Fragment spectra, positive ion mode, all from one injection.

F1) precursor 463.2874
- 463.287 [1.000] <precursor>
- 365.320 [0.351] <C27H41+>
- 383.330 [0.291] <C27H43O+>
- 95.086 [0.262] <C7H11+>
- 159.117 [0.228] <C12H15+>
- 81.070 [0.217] <C6H9+>
- 107.085 [0.198] <C8H11+>
- 213.164 [0.195] <C16H21+>
- 145.101 [0.195] <C11H13+>
- 147.117 [0.193] <C11H15+>
Interpretation: C27H43O4S+; most likely C27H46O6S as [M+H-2H2O]+. No structure assigned. Class: Steroids and steroid derivatives. Retention time: 312 s.

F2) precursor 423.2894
- 423.288 [1.000] <precursor>
- 173.132 [0.509] <C13H17+>
- 189.127 [0.447] <C13H17O+>
- 187.148 [0.425] <C14H19+>
- 231.138 [0.370] <C15H19O2+>
- 191.143 [0.357] <C13H19O+>
- 259.169 [0.329] <C17H23O2+>
- 175.148 [0.298] <C13H19+>
- 163.148 [0.276] <C12H19+>
- 149.132 [0.261] <C11H17+>
Interpretation: Composition C28H39O3+; not identified further. Retention time: 310 s.

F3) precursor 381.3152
- 381.315 [1.000] <precursor>
- 109.101 [0.188] <C8H13+>
- 145.101 [0.188] <C11H13+>
- 159.117 [0.168] <C12H15+>
- 81.070 [0.150] <C6H9+>
- 213.164 [0.128] <C16H21+>
- 107.085 [0.124] <C8H11+>
- 363.305 [0.121] <C27H39+>
- 95.086 [0.112] <C7H11+>
- 147.117 [0.096] <C11H15+>
Interpretation: Level 3: related to the [M+H-H2O]+ ion of 22R-hydroxycholesterol (LMST01010086), CC(C)CCC(O)C(C)C1CCC2C3CC=C4CC(O)CCC4(C)C3CCC12C, with -H4 (-4.0313 Da). That gives C27H41O+. The formula is firmer than the structure. Retention time: 304 s.

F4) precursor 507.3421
- 133.061 [1.000] <C4H9N2O3+>
- 471.321 [0.366] <C28H43N2O4+>
- 339.268 [0.330] <C24H35O+>
- 87.055 [0.261] <C3H7N2O+>
- 321.259 [0.245]
- 454.296 [0.153] <C28H40NO4+>
- 161.132 [0.101] <C12H17+>
- 107.086 [0.095] <C8H11+>
- 409.308 [0.089]
- 88.039 [0.081] <C3H6NO2+>
Interpretation: [M+H]+ of C28H46N2O6: Asn-UDCA, CC(CCC(=O)NC(CC(N)=O)C(=O)O)C1CCC2C3C(O)CC4CC(O)CCC4(C)C3CCC12C, or an isomer much like it. Class: Steroids and steroid derivatives. Retention time: 289 s.

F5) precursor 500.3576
- 429.300 [1.000] <C27H41O4+>
- 447.311 [0.237] <C27H43O5+>
- 159.117 [0.114] <C12H15+>
- 380.333 [0.091]
- 147.116 [0.089] <C11H15+>
- 213.164 [0.080] <C16H21+>
- 321.207 [0.075]
- 383.293 [0.068] <C26H39O2+>
- 161.133 [0.066] <C12H17+>
- 145.050 [0.061] <C6H9O4+>
Interpretation: C27H50NO7+; most likely C27H46O7 as [M+NH4]+. No structure assigned. Class: Steroids and steroid derivatives. Retention time: 290 s.
Structure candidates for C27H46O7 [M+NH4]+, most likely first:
  CC(CCC(=O)OCC(O)CO)C1CCC2C3C(O)CC4CC(O)CCC4(C)C3CC(O)C12C (in silico) (0.07)
  CC(CCCC(O)(CO)C(=O)O)C1CCC2C3C(O)CC4CC(O)CCC4(C)C3CC(O)C12C (in silico) (0.03)
  not listed (0.90)

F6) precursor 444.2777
- 230.121 [1.000] <C11H20NO2S+>
- 132.011 [0.305] <C4H6NO2S+>
- 187.078 [0.227] <C9H15O2S+>
- 330.173 [0.125] <C16H28NO4S+>
- 268.263 [0.074] <C17H34NO+>
- 184.115 [0.054] <C10H18NS+>
- 107.085 [0.037]
- 444.279 [0.035] <precursor>
- 126.127 [0.034]
- 86.006 [0.031]
Interpretation: Formula C23H41NO5S ([M+H]+), rings plus double bonds: 4. No structure assigned. Retention time: 320 s.

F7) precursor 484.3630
- 413.305 [1.000] <C27H41O3+>
- 431.316 [0.281] <C27H43O4+>
- 162.112 [0.229] <C7H16NO3+>
- 159.116 [0.107] <C12H15+>
- 484.368 [0.091] <precursor>
- 213.164 [0.075] <C16H21+>
- 395.295 [0.069] <C27H39O2+>
- 466.297 [0.059]
- 255.210 [0.057] <C19H27+>
- 367.298 [0.054]
Interpretation: Composition C27H50NO6+; not identified further. Class: Steroids and steroid derivatives. Retention time: 311 s.

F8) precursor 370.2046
- 189.164 [1.000] <C14H21+>
- 122.027 [0.935] <C3H8NO2S+>
- 105.070 [0.711] <C8H9+>
- 119.085 [0.695] <C9H11+>
- 133.101 [0.568] <C10H13+>
- 81.070 [0.427] <C6H9+>
- 370.204 [0.410] <precursor>
- 91.054 [0.403] <C7H7+>
- 79.054 [0.316] <C6H7+>
- 310.183 [0.307] <C17H28NO2S+>
Interpretation: C19H32NO4S+; most likely C19H31NO4S as [M+H]+. No structure assigned. Retention time: 297 s.
Structure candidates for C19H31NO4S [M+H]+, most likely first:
  CCCCCCCC=CC=CC=CC(CC(=O)O)SCC(N)C(=O)O (in silico) (0.14)
  not listed (0.86)

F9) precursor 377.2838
- 251.179 [1.000] <C19H23+>
- 377.284 [0.977] <precursor>
- 223.148 [0.718] <C17H19+>
- 249.164 [0.358] <C19H21+>
- 171.117 [0.317] <C13H15+>
- 169.101 [0.238] <C13H13+>
- 143.085 [0.217] <C11H11+>
- 269.190 [0.193] <C19H25O+>
- 157.101 [0.190] <C12H13+>
- 81.070 [0.179] <C6H9+>
Interpretation: Composition C27H37O+; not identified further. Class: Steroids and steroid derivatives. Retention time: 329 s.

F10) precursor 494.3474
- 120.065 [1.000] <C4H10NO3+>
- 458.326 [0.563] <C28H44NO4+>
- 102.055 [0.308] <C4H8NO2+>
- 321.257 [0.232]
- 74.060 [0.225] <C3H8NO+>
- 339.269 [0.224]
- 215.179 [0.119] <C16H23+>
- 211.149 [0.098]
- 56.050 [0.087] <C3H6N+>
- 95.086 [0.077] <C7H11+>
Interpretation: C28H48NO6+; most likely C28H47NO6 as [M+H]+. No structure assigned. Class: Steroids and steroid derivatives. Retention time: 306 s.
Structure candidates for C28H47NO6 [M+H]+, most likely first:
  CC(O)C(NC(=O)CCC(C)C1CCC2C3C(O)CC4CCCCC4(C)C3CC(O)C12C)C(=O)O (in silico) (0.06)
  Thr-DCA, CC(O)C(NC(=O)CCC(C)C1CCC2C3CCC4CC(O)CCC4(C)C3CC(O)C12C)C(=O)O (0.06)
  not listed (0.88)

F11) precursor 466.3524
- 413.305 [1.000] <C27H41O3+>
- 395.295 [0.673] <C27H39O2+>
- 431.315 [0.458] <C27H43O4+>
- 235.169 [0.305] <C15H23O2+>
- 287.201 [0.204]
- 377.285 [0.179] <C27H37O+>
- 95.086 [0.155] <C7H11+>
- 109.101 [0.138] <C8H13+>
- 145.101 [0.113] <C11H13+>
- 126.022 [0.108]
Interpretation: C27H48NO5+; most likely C27H44O5 as [M+NH4]+. No structure assigned. Retention time: 317 s.

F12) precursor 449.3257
- 395.294 [1.000] <C27H39O2+>
- 413.305 [0.810] <C27H41O3+>
- 97.101 [0.267] <C7H13+>
- 253.194 [0.198]
- 213.164 [0.181] <C16H21+>
- 109.101 [0.139] <C8H13+>
- 145.101 [0.132] <C11H13+>
- 197.133 [0.125] <C15H17+>
- 157.102 [0.112] <C12H13+>
- 233.154 [0.111] <C15H21O2+>
Interpretation: Composition C27H45O5+; not identified further. Class: Steroids and steroid derivatives. Retention time: 329 s.

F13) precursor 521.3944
- 521.393 [1.000] <precursor>
- 84.081 [0.658] <C5H10N+>
- 129.102 [0.657] <C6H13N2O+>
- 130.086 [0.528] <C6H12NO2+>
- 503.383 [0.502] <C30H51N2O4+>
- 485.373 [0.420] <C30H49N2O3+>
- 147.113 [0.366] <C6H15N2O2+>
- 423.288 [0.200]
- 233.117 [0.175] <C14H17O3+>
- 321.257 [0.164]
Interpretation: C30H53N2O5+; most likely C30H52N2O5 as [M+H]+. No structure assigned. Retention time: 271 s.

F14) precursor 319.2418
- 319.243 [1.000] <precursor>
- 95.085 [0.184] <C7H11+>
- 209.133 [0.169] <C16H17+>
- 119.085 [0.153] <C9H11+>
- 171.117 [0.117] <C13H15+>
- 131.086 [0.106] <C10H11+>
- 225.163 [0.100] <C17H21+>
- 263.179 [0.096] <C20H23+>
- 273.185 [0.089]
- 223.149 [0.071] <C17H19+>
Interpretation: Tentative composition C24H31+. Retention time: 328 s.

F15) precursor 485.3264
- 173.132 [1.000] <C13H17+>
- 414.308 [0.680]
- 219.138 [0.642] <C14H19O2+>
- 95.086 [0.460] <C7H11+>
- 187.148 [0.449] <C14H19+>
- 175.148 [0.398] <C13H19+>
- 161.133 [0.377] <C12H17+>
- 109.101 [0.364] <C8H13+>
- 159.117 [0.352] <C12H15+>
- 439.284 [0.345] <C28H39O4+>
Interpretation: Composition C30H45O5+; not identified further. Retention time: 280 s.

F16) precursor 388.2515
- 85.028 [1.000] <C4H5O2+>
- 275.200 [0.460] <C18H27O2+>
- 371.224 [0.292] <C20H35O4S+>
- 121.101 [0.248] <C9H13+>
- 109.101 [0.189] <C8H13+>
- 95.085 [0.161] <C7H11+>
- 133.101 [0.157] <C10H13+>
- 81.070 [0.150] <C6H9+>
- 93.070 [0.135] <C7H9+>
- 388.253 [0.133] <precursor>
Interpretation: Tentative composition C20H38NO4S+. This ion alone may not settle the call. Retention time: 291 s.

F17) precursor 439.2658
- 439.267 [1.000] <precursor>
- 163.148 [0.150] <C12H19+>
- 95.085 [0.149] <C7H11+>
- 119.085 [0.120] <C9H11+>
- 107.085 [0.113] <C8H11+>
- 161.133 [0.111] <C12H17+>
- 109.101 [0.108] <C8H13+>
- 121.101 [0.102] <C9H13+>
- 175.148 [0.095] <C13H19+>
- 81.070 [0.095] <C6H9+>
Interpretation: Tentative composition C22H40NaO7+. This ion alone may not settle the call. Retention time: 318 s.

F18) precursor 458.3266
- 120.065 [1.000] <C4H10NO3+>
- 458.327 [0.418] <precursor>
- 102.055 [0.322] <C4H8NO2+>
- 339.268 [0.312] <C24H35O+>
- 74.060 [0.249] <C3H8NO+>
- 321.257 [0.248] <C24H33+>
- 215.180 [0.121] <C16H23+>
- 135.117 [0.101] <C10H15+>
- 107.085 [0.092] <C8H11+>
- 229.159 [0.090] <C16H21O+>
Interpretation: Composition C28H44NO4+; not identified further. Retention time: 304 s.

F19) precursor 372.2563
- 312.253 [1.000] <C18H34NO3+>
- 179.016 [0.660]
- 81.070 [0.351] <C6H9+>
- 121.101 [0.350] <C9H13+>
- 95.085 [0.314] <C7H11+>
- 107.085 [0.266] <C8H11+>
- 337.218 [0.258] <C20H33O2S+>
- 93.070 [0.256] <C7H9+>
- 354.250 [0.244]
- 109.101 [0.238] <C8H13+>
Interpretation: Tentative composition C20H38NO3S+. Retention time: 281 s.

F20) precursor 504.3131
- 504.314 [1.000] <precursor>
- 126.022 [0.857] <C2H8NO3S+>
- 379.299 [0.586] <C27H39O+>
- 159.117 [0.549] <C12H15+>
- 145.101 [0.492] <C11H13+>
- 253.195 [0.319] <C19H25+>
- 97.101 [0.269] <C7H13+>
- 95.085 [0.247] <C7H11+>
- 199.148 [0.229] <C15H19+>
- 227.179 [0.224] <C17H23+>
Interpretation: Level 4: C29H45NO4S | [M+H]+. Retention time: 283 s.

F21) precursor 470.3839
- 381.315 [1.000] <C27H41O+>
- 399.325 [0.536] <C27H43O2+>
- 417.341 [0.233]
- 363.304 [0.133]
- 109.101 [0.106] <C8H13+>
- 145.101 [0.103] <C11H13+>
- 159.117 [0.102] <C12H15+>
- 81.070 [0.088] <C6H9+>
- 107.086 [0.077] <C8H11+>
- 255.212 [0.071]
Interpretation: C27H52NO5+; most likely C27H48O5 as [M+NH4]+. No structure assigned. Retention time: 306 s.
Structure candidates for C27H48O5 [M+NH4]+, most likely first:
  5beta-Bufol, CC(CCCC(C)(O)CO)C1CCC2C3C(O)CC4CC(O)CCC4(C)C3CC(O)C12C (0.14)
  5b-Cholestane-3a,7a,12a,24,25-pentol, CC(CCC(O)C(C)(C)O)C1CCC2C3C(O)CC4CC(O)CCC4(C)C3CC(O)C12C (0.08)
  5b-Cholestane-3a,7a,12a,23R,25-pentol, CC(CC(O)CC(C)(C)O)C1CCC2C3C(O)CC4CC(O)CCC4(C)C3CC(O)C12C (0.05)
  5beta-cholestane-3alpha,7alpha,12alpha,24,26-pentol, CC(CO)C(O)CCC(C)C1CCC2C3C(O)CC4CC(O)CCC4(C)C3CC(O)C12C (0.04)
  not listed (0.69)

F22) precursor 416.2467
- 230.121 [1.000] <C11H20NO2S+>
- 132.011 [0.361] <C4H6NO2S+>
- 302.142 [0.295] <C14H24NO4S+>
- 187.079 [0.250] <C9H15O2S+>
- 416.246 [0.124] <precursor>
- 107.085 [0.056] <C8H11+>
- 81.070 [0.049] <C6H9+>
- 86.006 [0.043] <C3H4NS+>
- 126.128 [0.042] <C8H16N+>
- 159.117 [0.035]
Interpretation: Level 4: C21H37NO5S | [M+H]+. Retention time: 273 s.

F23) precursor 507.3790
- 115.087 [1.000] <C5H11N2O+>
- 507.380 [0.525] <precursor>
- 70.065 [0.227] <C4H8N+>
- 489.368 [0.169] <C29H49N2O4+>
- 339.268 [0.144]
- 453.346 [0.136] <C29H45N2O2+>
- 321.258 [0.136]
- 116.071 [0.122] <C5H10NO2+>
- 471.361 [0.103]
- 133.098 [0.073] <C5H13N2O2+>
Interpretation: C29H51N2O5+; most likely C29H50N2O5 as [M+H]+. No structure assigned. Class: Steroids and steroid derivatives. Retention time: 268 s.
Structure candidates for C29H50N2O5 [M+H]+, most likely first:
  Ornithine-DCA, CC(CCC(=O)NC(CCCN)C(=O)O)C1CCC2C3CCC4CC(O)CCC4(C)C3CC(O)C12C (in silico) (0.09)
  CC(CCC(=O)NCCCC(N)C(=O)O)C1CCC2C3C(O)CC4CC(O)CCC4(C)C3CCC12C (in silico) (0.03)
  CC(CCC(=O)NCCCC(N)C(=O)O)C1CCC2C3CC(O)C4CC(O)CCC4(C)C3CCC12C (in silico) (0.03)
  not listed (0.85)

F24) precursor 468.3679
- 415.320 [1.000] <C27H43O3+>
- 397.310 [0.432] <C27H41O2+>
- 147.117 [0.162] <C11H15+>
- 303.232 [0.139]
- 159.116 [0.134] <C12H15+>
- 133.101 [0.126] <C10H13+>
- 145.101 [0.116] <C11H13+>
- 161.132 [0.112] <C12H17+>
- 289.216 [0.111]
- 107.085 [0.106] <C8H11+>
Interpretation: Neutral formula C27H46O5 ([M+NH4]+); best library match trihydroxycholestanoic acid, SMILES CC(CCCC(C)C1CCC2C3C(O)CC4CC(O)CCC4(C)C3CC(O)C12C)C(=O)O. Retention time: 316 s.

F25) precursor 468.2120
- 468.211 [1.000] <precursor>
- 408.191 [0.490] <C23H26N3O4+>
- 299.139 [0.185] <C17H19N2O3+>
- 287.139 [0.161] <C16H19N2O3+>
- 110.071 [0.131] <C5H8N3+>
- 271.108 [0.113] <C15H15N2O3+>
- 343.128 [0.103] <C18H19N2O5+>
- 450.204 [0.102]
- 227.117 [0.080] <C14H15N2O+>
- 390.184 [0.077]
Interpretation: C25H30N3O6+; most likely C25H29N3O6 as [M+H]+. No structure assigned. Class: Tetrapyrroles and derivatives. Retention time: 269 s.
Structure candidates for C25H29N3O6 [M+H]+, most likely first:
  CCC1=C(C)C(=Cc2[nH]c(C=C3NC(=O)C(C)=C3CCC(=O)O)c(CCC(=O)O)c2C)NC1=O (in silico) (0.10)
  CCC1=C(C)C(=O)NC1=Cc1[nH]c(C=C2NC(=O)C(C)=C2CCC(=O)O)c(CCC(=O)O)c1C (in silico) (0.03)
  not listed (0.87)

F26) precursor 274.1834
- 169.104 [1.000] <C10H17S+>
- 229.126 [0.864] <C12H21O2S+>
- 257.157 [0.661] <C14H25O2S+>
- 69.070 [0.632] <C5H9+>
- 95.085 [0.473] <C7H11+>
- 149.079 [0.439]
- 145.032 [0.388] <C6H9O2S+>
- 81.070 [0.378] <C6H9+>
- 211.115 [0.375] <C12H19OS+>
- 148.076 [0.371]
Interpretation: Composition C14H28NO2S+; not identified further. Retention time: 271 s.

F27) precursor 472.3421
- 472.340 [1.000] <precursor>
- 412.321 [0.905] <C27H42NO2+>
- 271.206 [0.401] <C19H27O+>
- 85.028 [0.234] <C4H5O2+>
- 253.195 [0.234] <C19H25+>
- 383.291 [0.194]
- 149.096 [0.156] <C10H13O+>
- 109.101 [0.115] <C8H13+>
- 157.101 [0.103] <C12H13+>
- 84.081 [0.079] <C5H10N+>
Interpretation: Composition C29H46NO4+; not identified further. Class: Steroids and steroid derivatives. Retention time: 282 s.

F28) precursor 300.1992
- 163.148 [1.000] <C12H19+>
- 93.070 [0.437] <C7H9+>
- 107.086 [0.317] <C8H11+>
- 79.054 [0.282] <C6H7+>
- 283.172 [0.278] <C16H27O2S+>
- 121.101 [0.263] <C9H13+>
- 81.070 [0.248] <C6H9+>
- 95.085 [0.186] <C7H11+>
- 187.148 [0.150] <C14H19+>
- 67.054 [0.144] <C5H7+>
Interpretation: Composition C16H30NO2S+; not identified further. Retention time: 296 s.

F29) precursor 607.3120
- 166.086 [1.000] <C9H12NO2+>
- 291.170 [0.271] <C16H23N2O3+>
- 148.076 [0.248] <C9H10NO+>
- 273.159 [0.080] <C16H21N2O2+>
- 180.101 [0.066] <C10H14NO2+>
- 303.169 [0.019]
- 168.101 [0.014]
- 301.155 [0.013]
- 287.139 [0.012]
- 231.148 [0.010]
Interpretation: Composition C33H43N4O7+; not identified further. Class: Tetrapyrroles and derivatives. Retention time: 269 s.

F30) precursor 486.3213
- 148.060 [1.000] <C5H10NO4+>
- 486.321 [0.504] <precursor>
- 130.050 [0.339] <C5H8NO3+>
- 321.258 [0.330] <C24H33+>
- 120.966 [0.328]
- 339.269 [0.317] <C24H35O+>
- 206.019 [0.262]
- 102.055 [0.211] <C4H8NO2+>
- 84.044 [0.143] <C4H6NO+>
- 215.179 [0.141] <C16H23+>
Interpretation: Composition C29H44NO5+; not identified further. Class: Steroids and steroid derivatives. Retention time: 304 s.

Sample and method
Source given for the study: environmental samples
Mass spectrometer: Q Exactive
Study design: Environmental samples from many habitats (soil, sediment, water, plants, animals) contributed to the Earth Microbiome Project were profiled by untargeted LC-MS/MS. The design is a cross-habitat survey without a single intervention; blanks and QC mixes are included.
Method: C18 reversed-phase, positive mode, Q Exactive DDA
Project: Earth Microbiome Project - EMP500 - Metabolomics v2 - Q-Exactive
